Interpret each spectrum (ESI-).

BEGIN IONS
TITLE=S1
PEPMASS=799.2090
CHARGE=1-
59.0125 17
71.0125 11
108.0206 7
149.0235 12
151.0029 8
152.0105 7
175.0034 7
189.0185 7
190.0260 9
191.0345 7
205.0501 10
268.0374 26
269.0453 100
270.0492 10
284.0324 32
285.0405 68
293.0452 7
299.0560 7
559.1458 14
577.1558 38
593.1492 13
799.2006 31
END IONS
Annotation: The ion is C38H39O19-. Confidence 0.93. CE 27.5.
Assigned peaks: m/z 577.1558 C27H29O14-; m/z 559.1458 C27H27O13-; m/z 299.0560 C16H11O6-; m/z 293.0452 C17H9O5-; m/z 285.0405 C15H9O6-; m/z 284.0324 C15H8O6-•; m/z 269.0453 C15H9O5-; m/z 268.0374 C15H8O5-•; m/z 205.0501 C11H9O4-; m/z 191.0345 C10H7O4-

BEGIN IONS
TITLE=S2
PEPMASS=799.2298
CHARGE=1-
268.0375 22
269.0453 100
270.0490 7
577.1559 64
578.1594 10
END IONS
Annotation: C35H43O21-; most likely C33H40O19 as [M+CH3COO]-. No structure assigned. Confidence 1.00. CE 27.5.
Assigned peaks: m/z 577.1559 C27H29O14-; m/z 269.0453 C15H9O5-; m/z 268.0375 C15H8O5-•
Ranked candidates for C33H40O19 [M+CH3COO]-: 30% CC1OC(OC2C(Oc3cc(O)c4c(=O)cc(-c5ccc(OC6OC(CO)C(O)C(O)C6O)cc5)oc4c3)OC(CO)C(O)C2O)C(O)C(O)C1O; 12% CC1OC(OC2C(Oc3ccc(-c4cc(=O)c5c(O)cc(OC6OC(CO)C(O)C(O)C6O)cc5o4)cc3)OC(CO)C(O)C2O)C(O)C(O)C1O (in silico); 58% none of these

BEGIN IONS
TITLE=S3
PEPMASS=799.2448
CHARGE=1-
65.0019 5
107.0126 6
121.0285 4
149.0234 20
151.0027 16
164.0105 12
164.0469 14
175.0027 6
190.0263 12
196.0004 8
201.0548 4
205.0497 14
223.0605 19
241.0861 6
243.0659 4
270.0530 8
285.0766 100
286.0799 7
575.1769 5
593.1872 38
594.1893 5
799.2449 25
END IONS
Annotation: C39H43O18-; most likely C39H44O18 as [M-H]-. No structure assigned. Confidence 0.99. CE 27.5.
Assigned peaks: m/z 799.2449 C39H43O18- (precursor); m/z 593.1872 C28H33O14-; m/z 575.1769 C28H31O13-; m/z 285.0766 C16H13O5-; m/z 243.0659 C14H11O4-

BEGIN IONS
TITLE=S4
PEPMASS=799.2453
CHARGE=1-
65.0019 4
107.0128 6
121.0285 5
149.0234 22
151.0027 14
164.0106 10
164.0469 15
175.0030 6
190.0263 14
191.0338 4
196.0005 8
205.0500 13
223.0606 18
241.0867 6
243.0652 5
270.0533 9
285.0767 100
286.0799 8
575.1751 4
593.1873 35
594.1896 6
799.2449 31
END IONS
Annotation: C39H43O18-; most likely C39H44O18 as [M-H]-. No structure assigned. Confidence 0.99. CE 27.5.
Assigned peaks: m/z 799.2449 C39H43O18- (precursor); m/z 593.1873 C28H33O14-; m/z 285.0767 C16H13O5-; m/z 241.0867 C15H13O3-; m/z 223.0606 C11H11O5-; m/z 205.0500 C11H9O4-

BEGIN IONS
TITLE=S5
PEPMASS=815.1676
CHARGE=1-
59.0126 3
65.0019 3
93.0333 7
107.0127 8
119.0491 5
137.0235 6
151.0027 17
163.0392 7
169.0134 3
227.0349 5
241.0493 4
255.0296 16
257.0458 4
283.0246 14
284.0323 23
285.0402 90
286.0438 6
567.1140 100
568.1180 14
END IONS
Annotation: The ion is C37H35O21-. Likely class: Flavonoids. Confidence 0.94. CE 27.5.
Assigned peaks: m/z 567.1140 C28H23O13-; m/z 285.0402 C15H9O6-; m/z 284.0323 C15H8O6-•; m/z 227.0349 C13H7O4-

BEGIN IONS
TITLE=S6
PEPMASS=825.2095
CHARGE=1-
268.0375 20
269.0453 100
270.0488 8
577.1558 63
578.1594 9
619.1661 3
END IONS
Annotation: C36H41O22-; most likely C36H42O22 as [M-H]-. No structure assigned. Confidence 1.00. CE 27.5.
Assigned peaks: m/z 577.1558 C27H29O14-; m/z 269.0453 C15H9O5-; m/z 268.0375 C15H8O5-•
Ranked candidates for C36H42O22 [M-H]-: 12% CC1OC(OC2C(Oc3cc(O)c4c(=O)cc(-c5ccc(OC6OC(COC(=O)CC(=O)O)C(O)C(O)C6O)cc5)oc4c3)OC(CO)C(O)C2O)C(O)C(O)C1O (in silico); 5% CC1OC(OC2C(Oc3ccc(-c4cc(=O)c5c(O)cc(OC6OC(COC(=O)CC(=O)O)C(O)C(O)C6O)cc5o4)cc3)OC(CO)C(O)C2O)C(O)C(O)C1O (in silico); 3% CC1OC(OC2C(Oc3cc(O)c4c(=O)cc(-c5ccc(OC6OC(CO)C(O)C(O)C6O)cc5)oc4c3)OC(COC(=O)CC(=O)O)C(O)C2O)C(O)C(O)C1O (in silico); 80% none of these

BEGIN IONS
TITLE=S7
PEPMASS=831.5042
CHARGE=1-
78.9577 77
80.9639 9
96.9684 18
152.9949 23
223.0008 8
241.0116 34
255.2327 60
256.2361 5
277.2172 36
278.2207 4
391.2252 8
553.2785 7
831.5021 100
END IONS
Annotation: Fragments are those of a phosphatidylinositol. Mass fits PI 16:0_18:3, C43H77O13P, as [M-H]-. CE 27.5.
Assigned peaks: m/z 831.5021 C43H76O13P- (precursor); m/z 553.2785 C25H46O11P-; m/z 391.2252 C19H36O6P-; m/z 277.2172 C18H29O2-; m/z 255.2327 C16H31O2-; m/z 241.0116 C6H10O8P-; m/z 223.0008 C6H8O7P-

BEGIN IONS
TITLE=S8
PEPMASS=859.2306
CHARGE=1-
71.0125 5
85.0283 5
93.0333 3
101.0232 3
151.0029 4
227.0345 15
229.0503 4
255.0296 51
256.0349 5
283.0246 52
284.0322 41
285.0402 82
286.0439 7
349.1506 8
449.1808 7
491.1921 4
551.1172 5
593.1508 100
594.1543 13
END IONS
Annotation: C40H43O21-; most likely C40H44O21 as [M-H]-. No structure assigned. Confidence 0.97. CE 27.5.
Assigned peaks: m/z 593.1508 C27H29O15-; m/z 349.1506 C15H25O9-; m/z 285.0402 C15H9O6-; m/z 284.0322 C15H8O6-•; m/z 227.0345 C13H7O4-
Ranked candidates for C40H44O21 [M-H]-: 9% CC1OC(OCC2OC(Oc3c(-c4ccc(O)cc4)oc4cc(OC5OC(COC(=O)c6ccccc6)C(O)C(O)C5O)cc(O)c4c3=O)C(O)C(O)C2O)C(O)C(O)C1O (in silico); 8% CC1OC(Oc2cc(O)c3c(=O)c(OC4OC(CO)C(O)C(O)C4O)c(-c4ccc(O)cc4)oc3c2)C(OC2OC(COC(=O)c3ccccc3)C(O)C(O)C2O)C(O)C1O; 6% CC1OC(OC2C(Oc3c(-c4ccc(O)cc4)oc4cc(OC5OC(COC(=O)c6ccccc6)C(O)C(O)C5O)cc(O)c4c3=O)OC(CO)C(O)C2O)C(O)C(O)C1O (in silico); 77% none of these

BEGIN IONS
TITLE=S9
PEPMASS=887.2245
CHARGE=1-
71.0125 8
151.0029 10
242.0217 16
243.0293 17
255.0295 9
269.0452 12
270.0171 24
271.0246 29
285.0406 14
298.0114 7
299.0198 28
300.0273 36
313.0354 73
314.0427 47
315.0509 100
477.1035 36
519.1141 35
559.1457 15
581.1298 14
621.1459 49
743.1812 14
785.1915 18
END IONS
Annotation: C41H43O22-; most likely C41H44O22 as [M-H]-. No structure assigned. Confidence 0.92. CE 27.5.
Assigned peaks: m/z 621.1459 C28H29O16-; m/z 581.1298 C29H25O13-; m/z 559.1457 C27H27O13-; m/z 519.1141 C24H23O13-; m/z 477.1035 C22H21O12-; m/z 315.0509 C16H11O7-; m/z 314.0427 C16H10O7-•; m/z 313.0354 C16H9O7-; m/z 300.0273 C15H8O7-•; m/z 285.0406 C15H9O6-; m/z 269.0452 C15H9O5-; m/z 243.0293 C13H7O5-

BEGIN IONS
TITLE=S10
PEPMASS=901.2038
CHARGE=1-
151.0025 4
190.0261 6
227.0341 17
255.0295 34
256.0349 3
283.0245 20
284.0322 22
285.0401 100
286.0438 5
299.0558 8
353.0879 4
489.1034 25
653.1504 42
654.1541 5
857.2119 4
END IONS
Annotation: C41H41O23-; most likely C41H42O23 as [M-H]-. No structure assigned. Likely class: Flavonoids. Confidence 0.97. CE 27.5.
Assigned peaks: m/z 653.1504 C32H29O15-; m/z 489.1034 C23H21O12-; m/z 299.0558 C16H11O6-; m/z 285.0401 C15H9O6-; m/z 284.0322 C15H8O6-•

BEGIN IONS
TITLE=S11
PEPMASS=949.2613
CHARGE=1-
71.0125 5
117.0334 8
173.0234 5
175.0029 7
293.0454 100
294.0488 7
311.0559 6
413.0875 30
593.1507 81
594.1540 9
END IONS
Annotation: The ion is C43H49O24-. Likely class: Flavonoids. Confidence 0.93. CE 27.5.
Assigned peaks: m/z 593.1507 C27H29O15-; m/z 413.0875 C21H17O9-; m/z 311.0559 C17H11O6-; m/z 293.0454 C17H9O5-

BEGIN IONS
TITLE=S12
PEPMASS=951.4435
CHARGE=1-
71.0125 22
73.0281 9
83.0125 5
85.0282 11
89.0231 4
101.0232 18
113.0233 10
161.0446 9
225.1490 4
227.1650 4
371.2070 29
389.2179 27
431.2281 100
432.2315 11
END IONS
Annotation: The ion is C44H71O22-. Confidence 0.93. CE 27.5.
Assigned peaks: m/z 431.2281 C21H35O9-; m/z 389.2179 C19H33O8-; m/z 371.2070 C19H31O7-; m/z 227.1650 C13H23O3-; m/z 225.1490 C13H21O3-

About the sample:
Species named by the depositors: Citrus trifoliata
Instrument: Q Exactive
Data set: Reference metabolome of Citrus trifoliata, several tissues, redundant spectra removed
